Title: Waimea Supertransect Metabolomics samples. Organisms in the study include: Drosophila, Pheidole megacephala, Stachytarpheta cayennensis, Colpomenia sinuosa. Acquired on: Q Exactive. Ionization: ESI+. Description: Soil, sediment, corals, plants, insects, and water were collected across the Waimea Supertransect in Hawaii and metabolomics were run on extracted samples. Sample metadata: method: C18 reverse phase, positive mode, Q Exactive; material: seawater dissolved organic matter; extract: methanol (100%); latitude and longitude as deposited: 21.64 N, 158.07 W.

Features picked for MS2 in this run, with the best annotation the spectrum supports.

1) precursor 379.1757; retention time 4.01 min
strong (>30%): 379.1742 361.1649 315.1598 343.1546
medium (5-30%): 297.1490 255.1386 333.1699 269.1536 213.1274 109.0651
No confident match or formula.

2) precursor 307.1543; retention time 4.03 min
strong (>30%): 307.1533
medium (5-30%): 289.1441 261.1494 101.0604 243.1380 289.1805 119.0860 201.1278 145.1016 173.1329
Unassigned.

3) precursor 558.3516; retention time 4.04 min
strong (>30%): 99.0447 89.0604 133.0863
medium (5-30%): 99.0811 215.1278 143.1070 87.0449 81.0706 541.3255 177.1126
Ion C25H52NO12+, likely [M+NH4]+ of C25H48O12; structure open.
Peak formulas, by exact mass: 81.0706 C6H9+; 87.0449 C4H7O2+; 89.0604 C4H9O2+; 99.0447 C5H7O2+; 99.0811 C6H11O+; 133.0863 C6H13O3+; 143.1070 C8H15O2+; 177.1126 C8H17O4+; 215.1278 C11H19O4+; 541.3255 C25H49O12+

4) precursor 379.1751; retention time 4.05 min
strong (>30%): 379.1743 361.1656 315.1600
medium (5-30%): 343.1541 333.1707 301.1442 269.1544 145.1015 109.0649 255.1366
Unassigned.

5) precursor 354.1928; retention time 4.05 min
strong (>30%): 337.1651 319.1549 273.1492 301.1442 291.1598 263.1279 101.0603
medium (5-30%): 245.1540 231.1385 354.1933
Ion C18H28NO6+, likely [M+NH4]+ of C18H24O6; structure open.
Peak formulas, by exact mass: 101.0603 C5H9O2+; 231.1385 C15H19O2+; 245.1540 C16H21O2+; 263.1279 C15H19O4+; 273.1492 C17H21O3+; 291.1598 C17H23O4+; 301.1442 C18H21O4+; 319.1549 C18H23O5+; 337.1651 C18H25O6+; 354.1933 C18H28NO6+ (precursor)

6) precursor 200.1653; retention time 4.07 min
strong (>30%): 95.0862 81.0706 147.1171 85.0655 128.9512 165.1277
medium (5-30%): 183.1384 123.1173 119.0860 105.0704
Composition C11H22NO2+; not identified further.
Peak formulas, by exact mass: 81.0706 C6H9+; 85.0655 C5H9O+; 95.0862 C7H11+; 105.0704 C8H9+; 119.0860 C9H11+; 123.1173 C9H15+; 147.1171 C11H15+; 165.1277 C11H17O+; 183.1384 C11H19O2+

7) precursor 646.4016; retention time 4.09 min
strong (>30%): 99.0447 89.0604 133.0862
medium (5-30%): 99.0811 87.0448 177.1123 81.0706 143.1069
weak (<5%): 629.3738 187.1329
Ion C29H60NO14+, likely [M+NH4]+ of C29H56O14; structure open. Class: Carboxylic acids and derivatives.
Possible structures for C29H56O14 [M+NH4]+ (probability): 0.21 C#CCOCCOCCOCCOCCOCCOCCOCCOCCOCCOCCOCCOCCOCCO; 0.79 something else
Peak formulas, by exact mass: 81.0706 C6H9+; 87.0448 C4H7O2+; 89.0604 C4H9O2+; 99.0447 C5H7O2+; 99.0811 C6H11O+; 133.0862 C6H13O3+; 143.1069 C8H15O2+; 177.1123 C8H17O4+; 187.1329 C10H19O3+

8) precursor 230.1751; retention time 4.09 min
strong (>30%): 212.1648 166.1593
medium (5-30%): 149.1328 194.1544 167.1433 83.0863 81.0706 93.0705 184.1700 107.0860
Ion C12H24NO3+, likely [M+H]+ of C12H23NO3; structure open. Class: Fatty Acyls.
Possible structures for C12H23NO3 [M+H]+ (probability): 0.21 12-amino-12-oxododecanoic acid, NC(=O)CCCCCCCCCCC(=O)O (in silico); 0.79 something else
Peak formulas, by exact mass: 81.0706 C6H9+; 83.0863 C6H11+; 93.0705 C7H9+; 107.0860 C8H11+; 149.1328 C11H17+; 166.1593 C11H20N+; 167.1433 C11H19O+; 184.1700 C11H22NO+; 194.1544 C12H20NO+; 212.1648 C12H22NO2+

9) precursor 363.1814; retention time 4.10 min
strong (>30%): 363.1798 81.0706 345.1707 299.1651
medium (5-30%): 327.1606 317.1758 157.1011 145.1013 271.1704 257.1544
Composition C20H27O6+; not identified further.
Peak formulas, by exact mass: 81.0706 C6H9+; 145.1013 C11H13+; 157.1011 C12H13+; 257.1544 C17H21O2+; 271.1704 C18H23O2+; 299.1651 C19H23O3+; 317.1758 C19H25O4+; 327.1606 C20H23O4+; 345.1707 C20H25O5+; 363.1798 C20H27O6+ (precursor)

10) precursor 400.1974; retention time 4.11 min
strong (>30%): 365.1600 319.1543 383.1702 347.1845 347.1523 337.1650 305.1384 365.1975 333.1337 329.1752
Ion C19H30NO8+, likely [M+NH4]+ of C19H26O8; structure open.
Peak formulas, by exact mass: 305.1384 C17H21O5+; 319.1543 C18H23O5+; 333.1337 C18H21O6+; 337.1650 C18H25O6+; 365.1600 C19H25O7+; 383.1702 C19H27O8+

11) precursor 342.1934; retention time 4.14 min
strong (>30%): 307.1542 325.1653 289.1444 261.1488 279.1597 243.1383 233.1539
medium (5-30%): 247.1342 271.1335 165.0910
Ion C17H28NO6+, likely [M+NH4]+ of C17H24O6; structure open.
Peak formulas, by exact mass: 165.0910 C10H13O2+; 233.1539 C15H21O2+; 243.1383 C16H19O2+; 247.1342 C15H19O3+; 261.1488 C16H21O3+; 271.1335 C17H19O3+; 279.1597 C16H23O4+; 289.1444 C17H21O4+; 307.1542 C17H23O5+; 325.1653 C17H25O6+

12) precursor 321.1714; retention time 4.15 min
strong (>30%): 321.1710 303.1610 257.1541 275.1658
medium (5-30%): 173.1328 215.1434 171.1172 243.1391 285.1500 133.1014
Ion C18H25O5+, likely [M+H]+ of C18H24O5; structure open.
Peak formulas, by exact mass: 133.1014 C10H13+; 171.1172 C13H15+; 173.1328 C13H17+; 215.1434 C15H19O+; 243.1391 C16H19O2+; 257.1541 C17H21O2+; 275.1658 C17H23O3+; 285.1500 C18H21O3+; 303.1610 C18H23O4+; 321.1710 C18H25O5+ (precursor)

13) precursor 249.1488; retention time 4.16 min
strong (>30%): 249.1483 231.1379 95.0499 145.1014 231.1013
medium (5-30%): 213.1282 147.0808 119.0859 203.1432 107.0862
Ion C15H21O3+, likely [M+H]+ of C15H20O3; structure open.
Peak formulas, by exact mass: 95.0499 C6H7O+; 107.0862 C8H11+; 119.0859 C9H11+; 145.1014 C11H13+; 147.0808 C10H11O+; 203.1432 C14H19O+; 213.1282 C15H17O+; 231.1379 C15H19O2+; 249.1483 C15H21O3+ (precursor)

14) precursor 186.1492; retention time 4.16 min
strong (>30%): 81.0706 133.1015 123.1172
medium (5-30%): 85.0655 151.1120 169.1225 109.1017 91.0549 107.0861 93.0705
Composition C10H20NO2+; not identified further.
Peak formulas, by exact mass: 81.0706 C6H9+; 85.0655 C5H9O+; 91.0549 C7H7+; 93.0705 C7H9+; 107.0861 C8H11+; 109.1017 C8H13+; 123.1172 C9H15+; 133.1015 C10H13+; 151.1120 C10H15O+; 169.1225 C10H17O2+

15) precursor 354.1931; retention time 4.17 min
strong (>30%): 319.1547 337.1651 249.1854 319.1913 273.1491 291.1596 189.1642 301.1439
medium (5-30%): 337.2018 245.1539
Ion C18H28NO6+, likely [M+NH4]+ of C18H24O6; structure open.
Peak formulas, by exact mass: 189.1642 C14H21+; 245.1539 C16H21O2+; 249.1854 C16H25O2+; 273.1491 C17H21O3+; 291.1596 C17H23O4+; 301.1439 C18H21O4+; 319.1547 C18H23O5+; 337.1651 C18H25O6+

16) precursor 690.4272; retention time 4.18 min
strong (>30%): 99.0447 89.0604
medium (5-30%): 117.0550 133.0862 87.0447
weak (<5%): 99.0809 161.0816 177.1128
Ion C31H64NO15+, likely [M+NH4]+ of C31H60O15; structure open. Class: Organooxygen compounds.
Possible structures for C31H60O15 [M+NH4]+ (probability): 0.19 C#CCOCCOCCOCCOCCOCCOCCOCCOCCOCCOCCOCCOCCOCCOCCO; 0.06 C=CC(=O)OCCOCCOCCOCCOCCOCCOCCOCCOCCOCCOCCOCCOCCOCC; 0.75 something else
Peak formulas, by exact mass: 87.0447 C4H7O2+; 89.0604 C4H9O2+; 99.0447 C5H7O2+; 99.0809 C6H11O+; 117.0550 C5H9O3+; 133.0862 C6H13O3+; 161.0816 C7H13O4+

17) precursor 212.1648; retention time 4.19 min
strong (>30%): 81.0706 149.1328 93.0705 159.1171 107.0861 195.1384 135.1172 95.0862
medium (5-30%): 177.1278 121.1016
Composition C12H22NO2+; not identified further.
Peak formulas, by exact mass: 81.0706 C6H9+; 93.0705 C7H9+; 95.0862 C7H11+; 107.0861 C8H11+; 121.1016 C9H13+; 135.1172 C10H15+; 149.1328 C11H17+; 159.1171 C12H15+; 177.1278 C12H17O+; 195.1384 C12H19O2+

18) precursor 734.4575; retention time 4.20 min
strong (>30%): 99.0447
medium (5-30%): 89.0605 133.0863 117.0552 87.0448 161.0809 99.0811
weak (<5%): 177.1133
Ion C33H68NO16+, likely [M+NH4]+ of C33H64O16; structure open.
Peak formulas, by exact mass: 87.0448 C4H7O2+; 89.0605 C4H9O2+; 99.0447 C5H7O2+; 99.0811 C6H11O+; 117.0552 C5H9O3+; 133.0863 C6H13O3+; 161.0809 C7H13O4+

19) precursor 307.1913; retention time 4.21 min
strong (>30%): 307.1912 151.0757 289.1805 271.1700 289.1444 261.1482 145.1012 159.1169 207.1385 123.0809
Composition C18H27O4+; not identified further.
Peak formulas, by exact mass: 123.0809 C8H11O+; 145.1012 C11H13+; 151.0757 C9H11O2+; 159.1169 C12H15+; 207.1385 C13H19O2+; 271.1700 C18H23O2+; 289.1805 C18H25O3+; 307.1912 C18H27O4+ (precursor)

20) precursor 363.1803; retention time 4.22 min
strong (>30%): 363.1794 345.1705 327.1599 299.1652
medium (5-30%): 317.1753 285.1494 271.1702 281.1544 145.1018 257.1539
No annotation.

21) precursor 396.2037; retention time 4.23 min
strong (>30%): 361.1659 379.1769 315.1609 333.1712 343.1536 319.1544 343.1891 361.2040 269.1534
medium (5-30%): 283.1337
Ion C20H30NO7+, likely [M+NH4]+ of C20H26O7; structure open.
Peak formulas, by exact mass: 283.1337 C18H19O3+; 315.1609 C19H23O4+; 319.1544 C18H23O5+; 333.1712 C19H25O5+; 361.1659 C20H25O6+; 379.1769 C20H27O7+

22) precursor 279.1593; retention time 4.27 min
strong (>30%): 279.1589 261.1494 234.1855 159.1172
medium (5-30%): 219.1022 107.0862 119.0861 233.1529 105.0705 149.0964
Composition C16H23O4+; not identified further.
Peak formulas, by exact mass: 105.0705 C8H9+; 107.0862 C8H11+; 119.0861 C9H11+; 149.0964 C10H13O+; 159.1172 C12H15+; 219.1022 C13H15O3+; 261.1494 C16H21O3+; 279.1589 C16H23O4+ (precursor)

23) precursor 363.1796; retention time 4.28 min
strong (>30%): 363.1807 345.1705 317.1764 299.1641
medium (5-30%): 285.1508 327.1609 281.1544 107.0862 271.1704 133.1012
Composition C20H27O6+; not identified further.
Peak formulas, by exact mass: 107.0862 C8H11+; 133.1012 C10H13+; 271.1704 C18H23O2+; 281.1544 C19H21O2+; 285.1508 C18H21O3+; 299.1641 C19H23O3+; 317.1764 C19H25O4+; 327.1609 C20H23O4+; 345.1705 C20H25O5+; 363.1807 C20H27O6+ (precursor)

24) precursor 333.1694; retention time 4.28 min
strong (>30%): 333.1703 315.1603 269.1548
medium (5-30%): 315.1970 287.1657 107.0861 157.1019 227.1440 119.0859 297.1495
Composition C19H25O5+; not identified further.
Peak formulas, by exact mass: 107.0861 C8H11+; 119.0859 C9H11+; 157.1019 C12H13+; 227.1440 C16H19O+; 269.1548 C18H21O2+; 287.1657 C18H23O3+; 297.1495 C19H21O3+; 315.1603 C19H23O4+; 333.1703 C19H25O5+ (precursor)

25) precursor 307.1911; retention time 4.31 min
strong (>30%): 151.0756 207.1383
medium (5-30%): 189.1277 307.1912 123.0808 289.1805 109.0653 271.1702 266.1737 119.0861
Composition C18H27O4+; not identified further.
Peak formulas, by exact mass: 109.0653 C7H9O+; 119.0861 C9H11+; 123.0808 C8H11O+; 151.0756 C9H11O2+; 189.1277 C13H17O+; 207.1383 C13H19O2+; 271.1702 C18H23O2+; 289.1805 C18H25O3+; 307.1912 C18H27O4+ (precursor)

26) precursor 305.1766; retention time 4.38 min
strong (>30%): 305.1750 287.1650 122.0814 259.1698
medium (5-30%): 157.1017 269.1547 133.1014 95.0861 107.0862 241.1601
Composition C18H25O4+; not identified further.
Peak formulas, by exact mass: 95.0861 C7H11+; 107.0862 C8H11+; 133.1014 C10H13+; 157.1017 C12H13+; 241.1601 C17H21O+; 259.1698 C17H23O2+; 269.1547 C18H21O2+; 287.1650 C18H23O3+; 305.1750 C18H25O4+ (precursor)

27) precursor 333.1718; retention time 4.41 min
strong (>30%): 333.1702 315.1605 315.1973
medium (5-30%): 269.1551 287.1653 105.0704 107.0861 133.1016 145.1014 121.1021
Composition C19H25O5+; not identified further.
Peak formulas, by exact mass: 105.0704 C8H9+; 107.0861 C8H11+; 121.1021 C9H13+; 133.1016 C10H13+; 145.1014 C11H13+; 269.1551 C18H21O2+; 287.1653 C18H23O3+; 315.1605 C19H23O4+; 333.1702 C19H25O5+ (precursor)

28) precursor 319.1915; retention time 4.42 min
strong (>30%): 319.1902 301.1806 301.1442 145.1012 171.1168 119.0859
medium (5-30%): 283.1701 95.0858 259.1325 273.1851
Composition C19H27O4+; not identified further.
Peak formulas, by exact mass: 95.0858 C7H11+; 119.0859 C9H11+; 145.1012 C11H13+; 171.1168 C13H15+; 273.1851 C18H25O2+; 283.1701 C19H23O2+; 301.1806 C19H25O3+; 319.1902 C19H27O4+ (precursor)

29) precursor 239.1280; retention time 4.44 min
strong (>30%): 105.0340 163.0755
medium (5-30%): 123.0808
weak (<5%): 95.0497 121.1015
Ion C13H19O4+, likely [M+H]+ of C13H18O4; structure open. Class: Benzene and substituted derivatives.
Peak formulas, by exact mass: 95.0497 C6H7O+; 105.0340 C7H5O+; 123.0808 C8H11O+; 163.0755 C10H11O2+

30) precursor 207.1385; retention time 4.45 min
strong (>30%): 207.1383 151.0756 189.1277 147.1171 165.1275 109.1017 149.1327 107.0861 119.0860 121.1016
Composition C13H19O2+; not identified further.
Peak formulas, by exact mass: 107.0861 C8H11+; 109.1017 C8H13+; 119.0860 C9H11+; 121.1016 C9H13+; 147.1171 C11H15+; 149.1327 C11H17+; 151.0756 C9H11O2+; 165.1275 C11H17O+; 189.1277 C13H17O+; 207.1383 C13H19O2+ (precursor)
